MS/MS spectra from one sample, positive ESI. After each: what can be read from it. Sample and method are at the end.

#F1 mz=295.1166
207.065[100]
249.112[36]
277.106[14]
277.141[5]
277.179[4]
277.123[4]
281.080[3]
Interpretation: Ion C15H19O6+, likely [M+H]+ of C15H18O6; structure open. Likely class: Isocoumarans. Confidence 0.96. tR 953 s.
Ranked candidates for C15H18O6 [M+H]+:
  34% COc1c(C)c2c(c(O)c1CCC(C)C(=O)O)C(=O)OC2
  11% COc1c(CCC(C)C(=O)O)c(O)c(C)c2c1C(=O)OC2
  55% something else
Peak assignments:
  m/z 207.065 C11H11O4+ loss of C4H8O2
  m/z 249.112 C14H17O4+ loss of CH2O2
  m/z 277.106 C15H17O5+ loss of H2O

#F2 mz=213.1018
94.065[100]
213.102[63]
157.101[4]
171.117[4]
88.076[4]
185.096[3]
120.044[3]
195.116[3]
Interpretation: Best structure, with high confidence: 1,3-Diphenylurea, O=C(Nc1ccccc1)Nc1ccccc1 (C13H12N2O, [M+H]+). Likely class: Benzene and substituted derivatives. Confidence 0.96. tR 981 s.
Ranked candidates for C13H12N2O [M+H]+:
  96% 1,3-Diphenylurea, O=C(Nc1ccccc1)Nc1ccccc1
  4% something else
Peak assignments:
  m/z 94.065 C6H8N+ from *Nc1ccccc1
  m/z 157.101 C12H13+ loss of CN2O
  m/z 213.102 precursor

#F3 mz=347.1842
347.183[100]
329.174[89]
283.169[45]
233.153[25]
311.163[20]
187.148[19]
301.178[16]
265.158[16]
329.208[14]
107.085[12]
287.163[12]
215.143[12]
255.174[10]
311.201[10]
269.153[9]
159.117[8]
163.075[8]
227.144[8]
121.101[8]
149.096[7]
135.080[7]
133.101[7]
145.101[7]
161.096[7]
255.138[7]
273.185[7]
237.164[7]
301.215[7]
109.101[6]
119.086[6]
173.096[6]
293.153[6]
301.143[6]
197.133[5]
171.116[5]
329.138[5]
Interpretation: Composition C20H27O5+; not identified further. Confidence 0.99. tR 981 s.
Peak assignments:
  m/z 107.085 C8H11+
  m/z 109.101 C8H13+
  m/z 119.086 C9H11+
  m/z 121.101 C9H13+
  m/z 133.101 C10H13+
  m/z 135.080 C9H11O+
  m/z 145.101 C11H13+
  m/z 149.096 C10H13O+
  m/z 159.117 C12H15+
  m/z 161.096 C11H13O+
  m/z 163.075 C10H11O2+
  m/z 171.116 C13H15+
  m/z 173.096 C12H13O+
  m/z 187.148 C14H19+
  m/z 197.133 C15H17+
  m/z 215.143 C15H19O+
  m/z 227.144 C16H19O+
  m/z 233.153 C15H21O2+
  m/z 237.164 C18H21+
  m/z 255.138 C17H19O2+ loss of C3H8O3
  m/z 255.174 C18H23O+ loss of C2H4O4
  m/z 265.158 C19H21O+ loss of CH6O4
  m/z 269.153 C18H21O2+ loss of C2H6O3
  m/z 273.185 C18H25O2+ loss of C2H2O3
  m/z 283.169 C19H23O2+ loss of CH2O2 + H2O
  m/z 287.163 C18H23O3+ loss of C2H4O2
  m/z 293.153 C20H21O2+ loss of 3 H2O
  m/z 301.143 C18H21O4+ loss of C2H6O
  m/z 301.178 C19H25O3+ loss of CH2O2
  m/z 311.163 C20H23O3+ loss of 2 H2O
  m/z 329.174 C20H25O4+ loss of H2O
  m/z 347.183 precursor

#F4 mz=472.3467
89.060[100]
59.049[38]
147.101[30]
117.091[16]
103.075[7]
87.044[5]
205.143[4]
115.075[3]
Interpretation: Ion C22H50NO9+, likely [M+NH4]+ of C22H46O9; structure open. Likely class: Organooxygen compounds. Confidence 0.96. tR 982 s.
Peak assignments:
  m/z 59.049 C3H7O+
  m/z 87.044 C4H7O2+
  m/z 89.060 C4H9O2+
  m/z 103.075 C5H11O2+
  m/z 117.091 C6H13O2+
  m/z 147.101 C7H15O3+
  m/z 205.143 C10H21O4+

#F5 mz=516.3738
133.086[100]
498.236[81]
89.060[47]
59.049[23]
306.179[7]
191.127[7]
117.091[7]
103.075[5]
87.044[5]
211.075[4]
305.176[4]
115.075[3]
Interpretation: Ion C24H54NO10+, likely [M+NH4]+ of C24H50O10; structure open. Likely class: Organooxygen compounds. Confidence 0.93. tR 990 s.
Peak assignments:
  m/z 59.049 C3H7O+
  m/z 87.044 C4H7O2+
  m/z 89.060 C4H9O2+
  m/z 103.075 C5H11O2+
  m/z 117.091 C6H13O2+
  m/z 133.086 C6H13O3+
  m/z 191.127 C9H19O4+

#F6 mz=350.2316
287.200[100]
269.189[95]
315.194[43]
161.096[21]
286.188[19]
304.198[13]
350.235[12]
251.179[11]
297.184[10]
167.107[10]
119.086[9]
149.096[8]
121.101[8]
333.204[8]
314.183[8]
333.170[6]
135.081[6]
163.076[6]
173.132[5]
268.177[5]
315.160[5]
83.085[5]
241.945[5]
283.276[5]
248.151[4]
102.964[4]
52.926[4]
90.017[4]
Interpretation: Ion C20H32NO4+, likely [M+NH4]+ of C20H28O4; structure open. Confidence 0.94. tR 996 s.
Peak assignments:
  m/z 83.085 C6H11+
  m/z 119.086 C9H11+
  m/z 121.101 C9H13+
  m/z 135.081 C9H11O+
  m/z 149.096 C10H13O+
  m/z 161.096 C11H13O+
  m/z 163.076 C10H11O2+
  m/z 167.107 C10H15O2+
  m/z 173.132 C13H17+
  m/z 251.179 C19H23+ loss of CH9NO4
  m/z 269.189 C19H25O+ loss of CH7NO3
  m/z 287.200 C19H27O2+ loss of CH5NO2
  m/z 297.184 C20H25O2+ loss of 2 H2O + NH3
  m/z 315.194 C20H27O3+ loss of H2O + NH3
  m/z 333.204 C20H29O4+ loss of NH3
  m/z 350.235 precursor

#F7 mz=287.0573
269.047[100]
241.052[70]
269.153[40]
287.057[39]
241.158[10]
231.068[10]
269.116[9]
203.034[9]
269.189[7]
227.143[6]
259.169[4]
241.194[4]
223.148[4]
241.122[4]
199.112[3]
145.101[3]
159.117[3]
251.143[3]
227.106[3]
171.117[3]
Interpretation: Composition C15H12ClN2O2+; not identified further. Confidence 0.99. tR 999 s.
Peak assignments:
  m/z 231.068 C13H12ClN2+ loss of C2O2
  m/z 241.052 C14H10ClN2+ loss of CH2O2
  m/z 269.047 C15H10ClN2O+ loss of H2O
  m/z 287.057 precursor

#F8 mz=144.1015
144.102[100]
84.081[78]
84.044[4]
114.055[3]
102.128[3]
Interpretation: Composition C7H14NO2+; not identified further. Confidence 0.98. tR 1001 s.
Peak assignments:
  m/z 84.044 C4H6NO+ loss of C3H8O
  m/z 84.081 C5H10N+ loss of C2H4O2
  m/z 144.102 precursor

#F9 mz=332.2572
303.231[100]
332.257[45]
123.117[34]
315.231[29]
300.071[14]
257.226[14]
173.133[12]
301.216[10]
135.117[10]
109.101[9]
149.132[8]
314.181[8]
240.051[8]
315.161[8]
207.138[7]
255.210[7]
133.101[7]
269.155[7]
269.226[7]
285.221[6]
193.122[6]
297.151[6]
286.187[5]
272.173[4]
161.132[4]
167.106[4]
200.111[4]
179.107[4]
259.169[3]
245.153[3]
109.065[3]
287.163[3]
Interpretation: Composition C21H34NO2+; not identified further. Confidence 0.98. tR 1002 s.
Peak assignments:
  m/z 109.101 C8H13+
  m/z 123.117 C9H15+
  m/z 133.101 C10H13+
  m/z 135.117 C10H15+
  m/z 149.132 C11H17+
  m/z 161.132 C12H17+
  m/z 173.133 C13H17+
  m/z 193.122 C12H17O2+
  m/z 207.138 C13H19O2+
  m/z 255.210 C19H27+ loss of C2H7NO2
  m/z 257.226 C19H29+ loss of C2H5NO2
  m/z 269.226 C20H29+ loss of CH5NO2
  m/z 285.221 C20H29O+ loss of CH5NO
  m/z 301.216 C20H29O2+ loss of CH5N
  m/z 303.231 C20H31O2+ loss of CH3N
  m/z 315.231 C21H31O2+ loss of NH3
  m/z 332.257 precursor

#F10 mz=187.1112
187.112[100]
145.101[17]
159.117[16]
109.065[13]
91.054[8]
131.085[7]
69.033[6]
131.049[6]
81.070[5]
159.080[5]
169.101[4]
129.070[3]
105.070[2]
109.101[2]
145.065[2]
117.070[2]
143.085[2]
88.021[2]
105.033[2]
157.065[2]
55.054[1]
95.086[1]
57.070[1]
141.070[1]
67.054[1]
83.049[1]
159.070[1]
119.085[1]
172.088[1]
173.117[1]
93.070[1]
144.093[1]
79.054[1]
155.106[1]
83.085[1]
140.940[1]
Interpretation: Composition C13H15O+; not identified further. Confidence 0.99. tR 1007 s.
Peak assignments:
  m/z 55.054 C4H7+
  m/z 57.070 C4H9+
  m/z 67.054 C5H7+
  m/z 69.033 C4H5O+
  m/z 79.054 C6H7+
  m/z 81.070 C6H9+
  m/z 83.049 C5H7O+
  m/z 83.085 C6H11+
  m/z 91.054 C7H7+ loss of C6H8O
  m/z 93.070 C7H9+ loss of C6H6O
  m/z 95.086 C7H11+ loss of C6H4O
  m/z 105.033 C7H5O+ loss of C6H10
  m/z 105.070 C8H9+ loss of C5H6O
  m/z 109.065 C7H9O+ loss of C6H6
  m/z 117.070 C9H9+ loss of C4H6O
  m/z 119.085 C9H11+ loss of C4H4O
  m/z 129.070 C10H9+ loss of C3H6O
  m/z 131.049 C9H7O+ loss of C4H8
  m/z 131.085 C10H11+ loss of C3H4O
  m/z 141.070 C11H9+ loss of C2H6O
  m/z 143.085 C11H11+ loss of C2H4O
  m/z 145.065 C10H9O+ loss of C3H6
  m/z 145.101 C11H13+ loss of C2H2O
  m/z 157.065 C11H9O+ loss of C2H6
  m/z 159.080 C11H11O+ loss of C2H4
  m/z 159.117 C12H15+ loss of CO
  m/z 169.101 C13H13+ loss of H2O
  m/z 187.112 precursor

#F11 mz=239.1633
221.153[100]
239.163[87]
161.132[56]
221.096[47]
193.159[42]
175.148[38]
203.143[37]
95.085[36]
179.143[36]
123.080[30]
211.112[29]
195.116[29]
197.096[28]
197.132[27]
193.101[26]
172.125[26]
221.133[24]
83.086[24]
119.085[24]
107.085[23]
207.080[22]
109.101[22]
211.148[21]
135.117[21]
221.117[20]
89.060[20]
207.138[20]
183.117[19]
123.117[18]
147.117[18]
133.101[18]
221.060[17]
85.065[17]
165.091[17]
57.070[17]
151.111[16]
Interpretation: Composition C14H23O3+; not identified further. Confidence 1.00. tR 1015 s.
Peak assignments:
  m/z 57.070 C4H9+
  m/z 83.086 C6H11+
  m/z 85.065 C5H9O+
  m/z 95.085 C7H11+
  m/z 107.085 C8H11+
  m/z 109.101 C8H13+
  m/z 119.085 C9H11+
  m/z 123.080 C8H11O+
  m/z 123.117 C9H15+
  m/z 133.101 C10H13+
  m/z 135.117 C10H15+
  m/z 147.117 C11H15+ loss of C3H8O3
  m/z 151.111 C10H15O+ loss of C4H8O2
  m/z 161.132 C12H17+ loss of C2H6O3
  m/z 165.091 C10H13O2+ loss of C4H10O
  m/z 175.148 C13H19+ loss of CH2O2 + H2O
  m/z 179.143 C12H19O+ loss of C2H4O2
  m/z 193.159 C13H21O+ loss of CH2O2
  m/z 203.143 C14H19O+ loss of 2 H2O
  m/z 207.138 C13H19O2+ loss of CH4O
  m/z 221.153 C14H21O2+ loss of H2O
  m/z 239.163 precursor

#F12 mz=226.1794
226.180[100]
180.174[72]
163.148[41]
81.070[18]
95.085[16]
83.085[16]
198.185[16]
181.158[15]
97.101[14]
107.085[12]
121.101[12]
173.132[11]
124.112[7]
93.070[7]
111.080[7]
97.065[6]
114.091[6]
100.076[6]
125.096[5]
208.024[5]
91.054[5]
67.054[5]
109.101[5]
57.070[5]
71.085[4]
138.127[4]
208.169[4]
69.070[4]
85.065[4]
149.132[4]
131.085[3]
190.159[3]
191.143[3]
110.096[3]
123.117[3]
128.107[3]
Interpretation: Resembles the [M+H-H2O]+ spectrum of Brassylic acid (O=C(O)CCCCCCCCCCCC(=O)O, m/z 227.1642); the precursor differs by +HN -O. That gives C13H24NO2+. The scaffold is a hypothesis. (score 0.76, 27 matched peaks). tR 1018 s.
Peak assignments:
  m/z 81.070 C6H9+
  m/z 83.085 C6H11+
  m/z 85.065 C5H9O+
  m/z 91.054 C7H7+
  m/z 93.070 C7H9+
  m/z 95.085 C7H11+
  m/z 97.065 C6H9O+
  m/z 97.101 C7H13+
  m/z 100.076 C5H10NO+
  m/z 107.085 C8H11+
  m/z 109.101 C8H13+
  m/z 110.096 C7H12N+
  m/z 111.080 C7H11O+
  m/z 114.091 C6H12NO+
  m/z 121.101 C9H13+
  m/z 123.117 C9H15+
  m/z 124.112 C8H14N+
  m/z 125.096 C8H13O+
  m/z 128.107 C7H14NO+ loss of C6H10O
  m/z 131.085 C10H11+ loss of C3H13NO2
  m/z 138.127 C9H16N+ loss of C4H8O2
  m/z 149.132 C11H17+ loss of C2H7NO2
  m/z 163.148 C12H19+ loss of CH5NO2
  m/z 173.132 C13H17+ loss of 2 H2O + NH3
  m/z 180.174 C12H22N+ loss of CH2O2
  m/z 181.158 C12H21O+ loss of CH3NO
  m/z 190.159 C13H20N+ loss of 2 H2O
  m/z 191.143 C13H19O+ loss of H2O + NH3
  m/z 208.169 C13H22NO+ loss of H2O
  m/z 226.180 precursor

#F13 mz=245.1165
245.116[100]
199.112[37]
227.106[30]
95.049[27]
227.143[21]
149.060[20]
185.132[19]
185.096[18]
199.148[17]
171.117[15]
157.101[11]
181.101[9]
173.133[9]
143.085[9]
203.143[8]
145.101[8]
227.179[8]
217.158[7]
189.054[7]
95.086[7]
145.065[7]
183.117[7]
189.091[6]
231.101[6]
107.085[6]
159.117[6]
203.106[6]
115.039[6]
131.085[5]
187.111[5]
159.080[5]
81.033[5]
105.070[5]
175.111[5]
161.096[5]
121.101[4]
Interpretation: Composition C15H17O3+; not identified further. Confidence 1.00. tR 1022 s.
Peak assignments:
  m/z 81.033 C5H5O+
  m/z 95.049 C6H7O+
  m/z 95.086 C7H11+
  m/z 105.070 C8H9+
  m/z 107.085 C8H11+
  m/z 115.039 C5H7O3+
  m/z 121.101 C9H13+
  m/z 131.085 C10H11+
  m/z 143.085 C11H11+
  m/z 145.065 C10H9O+
  m/z 145.101 C11H13+
  m/z 149.060 C9H9O2+ loss of C6H8O
  m/z 157.101 C12H13+ loss of C3H4O3
  m/z 159.080 C11H11O+ loss of C4H6O2
  m/z 159.117 C12H15+ loss of C3H2O3
  m/z 161.096 C11H13O+ loss of C4H4O2
  m/z 171.117 C13H15+ loss of C2H2O3
  m/z 173.133 C13H17+ loss of C2O3
  m/z 175.111 C12H15O+ loss of C3H2O2
  m/z 181.101 C14H13+ loss of CH2O2 + H2O
  m/z 183.117 C14H15+ loss of CH2O3
  m/z 185.096 C13H13O+ loss of C2H4O2
  m/z 187.111 C13H15O+ loss of C2H2O2
  m/z 189.054 C11H9O3+ loss of C4H8
  m/z 189.091 C12H13O2+ loss of C3H4O
  m/z 199.112 C14H15O+ loss of CH2O2
  m/z 203.106 C13H15O2+ loss of C2H2O
  m/z 227.106 C15H15O2+ loss of H2O
  m/z 231.101 C14H15O3+ loss of CH2
  m/z 245.116 precursor

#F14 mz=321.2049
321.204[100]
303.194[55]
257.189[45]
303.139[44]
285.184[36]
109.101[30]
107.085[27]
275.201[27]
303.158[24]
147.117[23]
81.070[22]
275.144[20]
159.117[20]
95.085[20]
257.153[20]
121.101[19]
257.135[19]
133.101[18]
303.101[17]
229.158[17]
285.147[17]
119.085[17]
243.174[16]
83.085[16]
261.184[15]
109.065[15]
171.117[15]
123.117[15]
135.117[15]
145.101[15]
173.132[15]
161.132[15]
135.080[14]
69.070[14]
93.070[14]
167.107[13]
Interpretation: Composition C19H29O4+; not identified further. Confidence 1.00. tR 1024 s.
Peak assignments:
  m/z 69.070 C5H9+
  m/z 81.070 C6H9+
  m/z 83.085 C6H11+
  m/z 93.070 C7H9+
  m/z 95.085 C7H11+
  m/z 107.085 C8H11+
  m/z 109.065 C7H9O+
  m/z 109.101 C8H13+
  m/z 119.085 C9H11+
  m/z 121.101 C9H13+
  m/z 123.117 C9H15+
  m/z 133.101 C10H13+
  m/z 135.080 C9H11O+
  m/z 135.117 C10H15+
  m/z 145.101 C11H13+
  m/z 147.117 C11H15+
  m/z 159.117 C12H15+
  m/z 161.132 C12H17+
  m/z 167.107 C10H15O2+
  m/z 171.117 C13H15+
  m/z 173.132 C13H17+
  m/z 229.158 C16H21O+ loss of C3H8O3
  m/z 243.174 C17H23O+ loss of C2H6O3
  m/z 257.153 C17H21O2+ loss of C2H8O2
  m/z 257.189 C18H25O+ loss of CH2O2 + H2O
  m/z 261.184 C17H25O2+ loss of C2H4O2
  m/z 275.201 C18H27O2+ loss of CH2O2
  m/z 285.184 C19H25O2+ loss of 2 H2O
  m/z 303.194 C19H27O3+ loss of H2O
  m/z 321.204 precursor

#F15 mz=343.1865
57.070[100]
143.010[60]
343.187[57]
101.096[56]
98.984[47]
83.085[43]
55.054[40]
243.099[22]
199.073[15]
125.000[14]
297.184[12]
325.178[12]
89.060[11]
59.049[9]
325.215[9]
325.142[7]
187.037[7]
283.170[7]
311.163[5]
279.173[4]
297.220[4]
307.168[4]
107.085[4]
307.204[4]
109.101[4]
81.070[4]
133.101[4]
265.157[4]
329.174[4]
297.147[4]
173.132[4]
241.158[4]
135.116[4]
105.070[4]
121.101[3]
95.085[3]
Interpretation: Ion C14H32O7P+, likely [M+H]+ of C14H31O7P; structure open. Likely class: Organic phosphoric acids and derivatives. Confidence 0.94. tR 1033 s.
Ranked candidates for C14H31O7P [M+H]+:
  30% bis(2-butoxyethyl) 2-hydroxyethyl phosphate, CCCCOCCOP(=O)(OCCO)OCCOCCCC
  11% CCCCOCCOCCOP(=O)(O)OCCOCCCC (in silico)
  59% something else
Peak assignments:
  m/z 55.054 C4H7+
  m/z 57.070 C4H9+
  m/z 59.049 C3H7O+
  m/z 83.085 C6H11+
  m/z 89.060 C4H9O2+
  m/z 98.984 H4O4P+
  m/z 101.096 C6H13O+
  m/z 107.085 C8H11+
  m/z 125.000 C2H6O4P+
  m/z 143.010 C2H8O5P+
  m/z 187.037 C4H12O6P+
  m/z 199.073 C6H16O5P+
  m/z 243.099 C8H20O6P+
  m/z 279.173 C13H28O4P+ loss of CH2O2 + H2O
  m/z 297.184 C13H30O5P+ loss of CH2O2
  m/z 307.168 C14H28O5P+ loss of 2 H2O
  m/z 311.163 C13H28O6P+ loss of CH4O
  m/z 325.178 C14H30O6P+ loss of H2O
  m/z 343.187 precursor

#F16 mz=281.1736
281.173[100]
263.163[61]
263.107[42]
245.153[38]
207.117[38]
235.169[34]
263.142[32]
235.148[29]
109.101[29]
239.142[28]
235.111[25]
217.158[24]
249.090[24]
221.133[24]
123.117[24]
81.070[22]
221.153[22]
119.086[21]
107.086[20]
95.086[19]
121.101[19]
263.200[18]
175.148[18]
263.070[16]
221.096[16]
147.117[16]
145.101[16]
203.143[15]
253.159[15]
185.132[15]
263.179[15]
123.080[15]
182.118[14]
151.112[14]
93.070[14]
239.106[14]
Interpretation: Composition C16H25O4+; not identified further. Confidence 0.99. tR 1037 s.
Peak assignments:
  m/z 81.070 C6H9+
  m/z 93.070 C7H9+
  m/z 95.086 C7H11+
  m/z 107.086 C8H11+
  m/z 109.101 C8H13+
  m/z 119.086 C9H11+
  m/z 121.101 C9H13+
  m/z 123.080 C8H11O+
  m/z 123.117 C9H15+
  m/z 145.101 C11H13+
  m/z 147.117 C11H15+
  m/z 151.112 C10H15O+
  m/z 175.148 C13H19+
  m/z 185.132 C14H17+ loss of C2H8O4
  m/z 203.143 C14H19O+ loss of C2H6O3
  m/z 217.158 C15H21O+ loss of CH2O2 + H2O
  m/z 221.153 C14H21O2+ loss of C2H4O2
  m/z 235.169 C15H23O2+ loss of CH2O2
  m/z 245.153 C16H21O2+ loss of 2 H2O
  m/z 263.163 C16H23O3+ loss of H2O
  m/z 281.173 precursor

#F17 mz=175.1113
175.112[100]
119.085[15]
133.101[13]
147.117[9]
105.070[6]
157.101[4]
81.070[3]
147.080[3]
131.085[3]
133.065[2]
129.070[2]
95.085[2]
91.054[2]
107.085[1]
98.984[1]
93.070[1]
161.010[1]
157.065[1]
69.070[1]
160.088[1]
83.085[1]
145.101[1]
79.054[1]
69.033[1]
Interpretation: Composition C12H15O+; not identified further. Confidence 1.00. tR 1038 s.
Peak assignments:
  m/z 69.070 C5H9+
  m/z 81.070 C6H9+ loss of C6H6O
  m/z 83.085 C6H11+ loss of C6H4O
  m/z 91.054 C7H7+ loss of C5H8O
  m/z 93.070 C7H9+ loss of C5H6O
  m/z 95.085 C7H11+ loss of C5H4O
  m/z 105.070 C8H9+ loss of C4H6O
  m/z 107.085 C8H11+ loss of C4H4O
  m/z 119.085 C9H11+ loss of C3H4O
  m/z 129.070 C10H9+ loss of C2H6O
  m/z 131.085 C10H11+ loss of C2H4O
  m/z 133.065 C9H9O+ loss of C3H6
  m/z 133.101 C10H13+ loss of C2H2O
  m/z 145.101 C11H13+ loss of CH2O
  m/z 147.080 C10H11O+ loss of C2H4
  m/z 147.117 C11H15+ loss of CO
  m/z 157.101 C12H13+ loss of H2O
  m/z 175.112 precursor

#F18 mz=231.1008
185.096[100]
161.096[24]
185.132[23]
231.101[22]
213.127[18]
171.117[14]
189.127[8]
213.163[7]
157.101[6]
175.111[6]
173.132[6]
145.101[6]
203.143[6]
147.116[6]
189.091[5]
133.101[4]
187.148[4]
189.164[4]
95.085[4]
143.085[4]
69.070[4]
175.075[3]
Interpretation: Ion C14H15O3+, likely [M+H]+ of C14H14O3; structure open. Confidence 0.95. tR 1039 s.
Peak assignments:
  m/z 145.101 C11H13+ loss of C3H2O3
  m/z 147.116 C11H15+ loss of C3O3
  m/z 157.101 C12H13+ loss of C2H2O3
  m/z 161.096 C11H13O+ loss of C3H2O2
  m/z 175.111 C12H15O+ loss of C2O2
  m/z 185.096 C13H13O+ loss of CH2O2
  m/z 189.091 C12H13O2+ loss of C2H2O
  m/z 231.101 precursor

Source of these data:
Instrument: Q Exactive HF
Sample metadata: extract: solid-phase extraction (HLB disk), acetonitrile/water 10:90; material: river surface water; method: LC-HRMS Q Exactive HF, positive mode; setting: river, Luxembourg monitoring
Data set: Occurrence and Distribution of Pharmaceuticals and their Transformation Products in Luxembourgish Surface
